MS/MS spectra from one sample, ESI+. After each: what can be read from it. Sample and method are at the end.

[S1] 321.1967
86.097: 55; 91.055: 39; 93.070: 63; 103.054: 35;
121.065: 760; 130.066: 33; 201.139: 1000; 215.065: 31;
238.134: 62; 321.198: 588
Composition C21H25N2O+; not identified further. Retention 3.0 min.
Annotated peaks: m/z 86.097 C5H12N+ | m/z 93.070 C7H9+ | m/z 121.065 C8H9O+ | m/z 201.139 C13H17N2+ | m/z 321.198 C21H25N2O+ precursor

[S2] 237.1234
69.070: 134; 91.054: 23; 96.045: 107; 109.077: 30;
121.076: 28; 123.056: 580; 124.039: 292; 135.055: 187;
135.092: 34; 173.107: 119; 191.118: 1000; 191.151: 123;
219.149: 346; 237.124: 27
Composition C12H17N2O3+; not identified further. Retention 3.0 min.
Annotated peaks: m/z 69.070 C5H9+ | m/z 96.045 C5H6NO+ | m/z 123.056 C6H7N2O+ | m/z 124.039 C6H6NO2+ | m/z 135.055 C7H7N2O+ | m/z 173.107 C11H13N2+ (CH2O2 + H2O lost) | m/z 191.118 C11H15N2O+ (CH2O2 lost) | m/z 237.124 C12H17N2O3+ precursor

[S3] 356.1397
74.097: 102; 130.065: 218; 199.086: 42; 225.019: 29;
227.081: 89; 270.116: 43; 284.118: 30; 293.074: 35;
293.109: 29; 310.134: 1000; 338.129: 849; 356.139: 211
Ion C22H18N3O2+, likely [M+H]+ of C22H17N3O2; structure open. Retention 3.0 min.
Annotated peaks: m/z 130.065 C9H8N+ | m/z 199.086 C12H11N2O+ | m/z 310.134 C21H16N3+ (CH2O2 lost) | m/z 338.129 C22H16N3O+ (H2O lost) | m/z 356.139 C22H18N3O2+ precursor

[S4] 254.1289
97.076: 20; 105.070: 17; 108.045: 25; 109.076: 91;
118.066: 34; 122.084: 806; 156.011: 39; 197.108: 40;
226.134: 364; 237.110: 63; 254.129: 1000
Best ion formula, uncertain: C15H16N3O+. Retention 2.6 min.
Annotated peaks: m/z 109.076 C6H9N2+ | m/z 118.066 C8H8N+ | m/z 122.084 C7H10N2+• | m/z 197.108 C13H13N2+ (C2H3NO lost) | m/z 226.134 C14H16N3+ (CO lost) | m/z 254.129 C15H16N3O+ precursor

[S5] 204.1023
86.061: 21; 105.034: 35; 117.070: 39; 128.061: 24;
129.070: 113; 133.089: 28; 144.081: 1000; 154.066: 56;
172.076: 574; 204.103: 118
Composition C12H14NO2+; not identified further. Retention 2.8 min.
Annotated peaks: m/z 129.070 C10H9+ (C2H5NO2 lost) | m/z 144.081 C10H10N+ (C2H4O2 lost) | m/z 154.066 C11H8N+ (CH6O2 lost) | m/z 172.076 C11H10NO+ (CH4O lost) | m/z 204.103 C12H14NO2+ precursor

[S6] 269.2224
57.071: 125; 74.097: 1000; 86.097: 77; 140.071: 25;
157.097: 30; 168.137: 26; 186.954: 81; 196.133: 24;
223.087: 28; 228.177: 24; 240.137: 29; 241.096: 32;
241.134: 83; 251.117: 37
Not annotated. Retention 2.5 min.

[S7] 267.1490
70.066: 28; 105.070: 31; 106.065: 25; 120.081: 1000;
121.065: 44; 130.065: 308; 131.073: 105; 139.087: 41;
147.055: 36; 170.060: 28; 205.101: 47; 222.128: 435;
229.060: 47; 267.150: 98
Composition C17H19N2O+; not identified further. Retention 2.8 min.
Annotated peaks: m/z 120.081 C8H10N+ | m/z 121.065 C8H9O+ | m/z 130.065 C9H8N+ | m/z 131.073 C9H9N+• | m/z 139.087 C7H11N2O+ | m/z 205.101 C16H13+ (CH6N2O lost) | m/z 222.128 C16H16N+ (CH3NO lost) | m/z 267.150 C17H19N2O+ precursor

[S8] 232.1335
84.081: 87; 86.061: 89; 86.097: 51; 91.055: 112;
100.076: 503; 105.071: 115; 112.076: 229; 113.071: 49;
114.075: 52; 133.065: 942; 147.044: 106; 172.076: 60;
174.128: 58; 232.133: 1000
Ion C14H18NO2+, likely [M+H]+ of C14H17NO2; structure open. Retention 2.7 min.
Chance of each structure for C14H17NO2 [M+H]+: CC(C)=CC(=O)NC1c2ccccc2CC1O (0.07) | CC=C(C)C(=O)NC1c2ccccc2CC1O (0.06) | O=C(NC1c2ccccc2CC1O)C1CCC1 (0.05) | CC1(C(=O)NC2c3ccccc3CC2O)CC1 (0.04) | something else (0.78)
Annotated peaks: m/z 84.081 C5H10N+ | m/z 86.061 C4H8NO+ | m/z 86.097 C5H12N+ | m/z 91.055 C7H7+ | m/z 100.076 C5H10NO+ | m/z 105.071 C8H9+ | m/z 112.076 C6H10NO+ | m/z 133.065 C9H9O+ (C5H9NO lost) | m/z 147.044 C9H7O2+ (C5H11N lost) | m/z 172.076 C11H10NO+ (C3H8O lost) | m/z 174.128 C12H16N+ (C2H2O2 lost) | m/z 232.133 C14H18NO2+ precursor

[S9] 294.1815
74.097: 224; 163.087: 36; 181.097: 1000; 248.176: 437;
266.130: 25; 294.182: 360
Ion C15H24N3O3+, likely [M+H]+ of C15H23N3O3; structure open. Retention 2.5 min.
Annotated peaks: m/z 74.097 C4H12N+ | m/z 181.097 C9H13N2O2+ | m/z 248.176 C14H22N3O+ (CH2O2 lost) | m/z 294.182 C15H24N3O3+ precursor

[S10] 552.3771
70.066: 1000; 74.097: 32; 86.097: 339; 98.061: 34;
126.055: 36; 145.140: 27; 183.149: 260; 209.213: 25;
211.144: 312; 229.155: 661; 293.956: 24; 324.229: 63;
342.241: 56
Ion C28H50N5O6+, likely [M+H]+ of C28H49N5O6; structure open. Retention 2.6 min.
Chance of each structure for C28H49N5O6 [M+H]+: CC(C)CC(N)C(=O)N1CCCC1C(=O)NC(CC(C)C)C(=O)N1CCCC1C(=O)NC(CC(C)C)C(=O)O (0.22) | CCC(C)C(N)C(=O)N1CCCC1C(=O)NC(C(=O)N1CCCC1C(=O)NC(C(=O)O)C(C)CC)C(C)CC (in silico) (0.14) | something else (0.64)
Annotated peaks: m/z 70.066 C4H8N+ | m/z 86.097 C5H12N+ | m/z 183.149 C10H19N2O+ | m/z 211.144 C11H19N2O2+ | m/z 229.155 C11H21N2O3+ | m/z 324.229 C17H30N3O3+

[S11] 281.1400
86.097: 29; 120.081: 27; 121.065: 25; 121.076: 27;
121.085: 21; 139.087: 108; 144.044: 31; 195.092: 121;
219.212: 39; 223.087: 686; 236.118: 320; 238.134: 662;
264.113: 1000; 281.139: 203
Ion C16H17N4O+, likely [M+H]+ of C16H16N4O; structure open. Retention 3.0 min.
Annotated peaks: m/z 139.087 C7H11N2O+ | m/z 195.092 C13H11N2+ (C3H6N2O lost) | m/z 223.087 C14H11N2O+ (C2H6N2 lost) | m/z 236.118 C15H14N3+ (CH3NO lost) | m/z 238.134 C15H16N3+ (HNCO lost) | m/z 264.113 C16H14N3O+ (NH3 lost) | m/z 281.139 C16H17N4O+ precursor

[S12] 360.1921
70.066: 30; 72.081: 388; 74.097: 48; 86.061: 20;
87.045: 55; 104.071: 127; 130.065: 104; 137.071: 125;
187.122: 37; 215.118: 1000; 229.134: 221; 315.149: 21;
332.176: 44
Composition C19H26N3O4+; not identified further. This ion alone may not settle the call. Retention 2.7 min.
Annotated peaks: m/z 72.081 C4H10N+ | m/z 74.097 C4H12N+ | m/z 87.045 C4H7O2+ | m/z 104.071 C4H10NO2+ | m/z 130.065 C9H8N+ | m/z 137.071 C7H9N2O+ | m/z 215.118 C13H15N2O+ | m/z 229.134 C14H17N2O+

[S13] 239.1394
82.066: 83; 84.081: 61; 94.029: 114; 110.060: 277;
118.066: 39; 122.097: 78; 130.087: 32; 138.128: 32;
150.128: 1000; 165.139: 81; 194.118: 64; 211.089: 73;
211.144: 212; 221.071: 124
Best ion formula, uncertain: C12H19N2O3+. Retention 2.5 min.
Annotated peaks: m/z 82.066 C5H8N+ | m/z 84.081 C5H10N+ | m/z 94.029 C5H4NO+ | m/z 110.060 C6H8NO+ | m/z 122.097 C8H12N+ | m/z 150.128 C10H16N+ (C2H3NO3 lost) | m/z 165.139 C10H17N2+ (C2H2O3 lost) | m/z 194.118 C11H16NO2+ (CH3NO lost) | m/z 211.144 C11H19N2O2+ (CO lost)

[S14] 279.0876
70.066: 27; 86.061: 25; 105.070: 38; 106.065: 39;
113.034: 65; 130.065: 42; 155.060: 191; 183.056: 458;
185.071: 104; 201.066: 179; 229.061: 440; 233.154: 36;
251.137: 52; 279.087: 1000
Ion C15H11N4O2+, likely [M+H]+ of C15H10N4O2; structure open. Retention 2.6 min.
Chance of each structure for C15H10N4O2 [M+H]+: O=C(c1cnc[nH]1)c1nccc2c1[nH]c1ccc(O)cc12 (in silico) (0.16) | O=C(c1cnc[nH]1)c1nc(O)cc2c1[nH]c1ccccc12 (in silico) (0.03) | something else (0.81)
Annotated peaks: m/z 113.034 C4H5N2O2+ | m/z 130.065 C9H8N+ | m/z 155.060 C10H7N2+ | m/z 183.056 C11H7N2O+ (C4H4N2O lost) | m/z 185.071 C11H9N2O+ (C4H2N2O lost) | m/z 201.066 C11H9N2O2+ (C4H2N2 lost) | m/z 279.087 C15H11N4O2+ precursor

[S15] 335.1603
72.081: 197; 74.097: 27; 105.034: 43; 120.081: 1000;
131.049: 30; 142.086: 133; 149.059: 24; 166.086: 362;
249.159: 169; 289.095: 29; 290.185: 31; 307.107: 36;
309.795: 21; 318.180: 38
Ion C17H23N2O5+, likely [M+H]+ of C17H22N2O5; structure open. Retention 2.9 min.
Chance of each structure for C17H22N2O5 [M+H]+: CC(=O)C(=O)NC(C(=O)NC(Cc1ccccc1)C(=O)O)C(C)C (in silico) (0.20) | something else (0.80)
Annotated peaks: m/z 72.081 C4H10N+ | m/z 105.034 C7H5O+ | m/z 120.081 C8H10N+ | m/z 142.086 C7H12NO2+ | m/z 166.086 C9H12NO2+ | m/z 249.159 C14H21N2O2+ (C3H2O3 lost)

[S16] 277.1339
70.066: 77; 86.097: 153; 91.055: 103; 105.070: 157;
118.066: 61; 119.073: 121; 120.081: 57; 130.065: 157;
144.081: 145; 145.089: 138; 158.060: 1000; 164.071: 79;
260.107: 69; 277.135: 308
Composition C18H17N2O+; not identified further. Retention 2.5 min.
Annotated peaks: m/z 70.066 C4H8N+ | m/z 91.055 C7H7+ | m/z 105.070 C8H9+ | m/z 118.066 C8H8N+ | m/z 119.073 C8H9N+• | m/z 120.081 C8H10N+ | m/z 130.065 C9H8N+ | m/z 144.081 C10H10N+ | m/z 145.089 C10H11N+• | m/z 158.060 C10H8NO+ | m/z 260.107 C18H14NO+ (NH3 lost) | m/z 277.135 C18H17N2O+ precursor

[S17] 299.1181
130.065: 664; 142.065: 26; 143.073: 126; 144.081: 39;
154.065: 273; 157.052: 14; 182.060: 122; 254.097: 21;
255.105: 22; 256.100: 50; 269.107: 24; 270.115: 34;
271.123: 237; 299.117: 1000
Best ion formula, uncertain: C20H15N2O+. Retention 2.9 min.
Annotated peaks: m/z 130.065 C9H8N+ | m/z 143.073 C10H9N+• | m/z 144.081 C10H10N+ | m/z 154.065 C11H8N+ | m/z 182.060 C12H8NO+ | m/z 271.123 C19H15N2+ (CO lost) | m/z 299.117 C20H15N2O+ precursor

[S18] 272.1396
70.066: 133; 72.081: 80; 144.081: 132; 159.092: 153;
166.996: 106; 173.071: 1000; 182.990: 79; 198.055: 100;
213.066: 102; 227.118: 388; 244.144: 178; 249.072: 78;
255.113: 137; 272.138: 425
Best ion formula, uncertain: C15H18N3O2+. Retention 2.5 min.
Annotated peaks: m/z 70.066 C4H8N+ | m/z 72.081 C4H10N+ | m/z 144.081 C10H10N+ | m/z 159.092 C10H11N2+ | m/z 173.071 C10H9N2O+ (C5H9NO lost) | m/z 198.055 C12H8NO2+ (C3H10N2 lost) | m/z 213.066 C12H9N2O2+ (C3H9N lost) | m/z 227.118 C14H15N2O+ (CH3NO lost) | m/z 255.113 C15H15N2O2+ (NH3 lost) | m/z 272.138 C15H18N3O2+ precursor

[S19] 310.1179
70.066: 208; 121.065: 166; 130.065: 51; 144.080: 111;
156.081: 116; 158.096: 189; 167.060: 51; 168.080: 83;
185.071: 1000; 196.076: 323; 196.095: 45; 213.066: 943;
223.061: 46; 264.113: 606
Ion C17H16N3O3+, likely [M+H]+ of C17H15N3O3; structure open. Retention 3.0 min.
Chance of each structure for C17H15N3O3 [M+H]+: O=C(O)C1CCCN1C(=O)c1cc2c(cn1)[nH]c1ccccc12 (0.41) | something else (0.59)
Annotated peaks: m/z 70.066 C4H8N+ | m/z 121.065 C8H9O+ | m/z 130.065 C9H8N+ | m/z 144.080 C10H10N+ | m/z 156.081 C11H10N+ | m/z 158.096 C11H12N+ | m/z 167.060 C11H7N2+ | m/z 168.080 C12H10N+ | m/z 185.071 C11H9N2O+ | m/z 196.076 C13H10NO+ | m/z 213.066 C12H9N2O2+ (C5H7NO lost) | m/z 264.113 C16H14N3O+ (CH2O2 lost)

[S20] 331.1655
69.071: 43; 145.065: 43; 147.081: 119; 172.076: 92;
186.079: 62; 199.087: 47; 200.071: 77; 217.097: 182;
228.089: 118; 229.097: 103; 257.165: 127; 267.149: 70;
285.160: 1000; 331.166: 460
Composition C18H23N2O4+; not identified further. Retention 2.7 min.
Annotated peaks: m/z 69.071 C5H9+ | m/z 145.065 C10H9O+ | m/z 147.081 C10H11O+ | m/z 172.076 C11H10NO+ | m/z 199.087 C12H11N2O+ | m/z 200.071 C12H10NO2+ | m/z 217.097 C12H13N2O2+ | m/z 228.089 C13H12N2O2+• | m/z 229.097 C13H13N2O2+ | m/z 257.165 C16H21N2O+ (C2H2O3 lost) | m/z 267.149 C17H19N2O+ (CH2O2 + H2O lost) | m/z 285.160 C17H21N2O2+ (CH2O2 lost) | m/z 331.166 C18H23N2O4+ precursor

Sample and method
Organism: Bacillus subtilis
Study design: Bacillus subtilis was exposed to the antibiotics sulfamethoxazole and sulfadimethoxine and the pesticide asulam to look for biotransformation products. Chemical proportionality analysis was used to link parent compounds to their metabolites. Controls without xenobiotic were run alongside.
Run details: treatment: untreated control
Study: ChemProp2-Xenobiotic Metabolism
MassIVE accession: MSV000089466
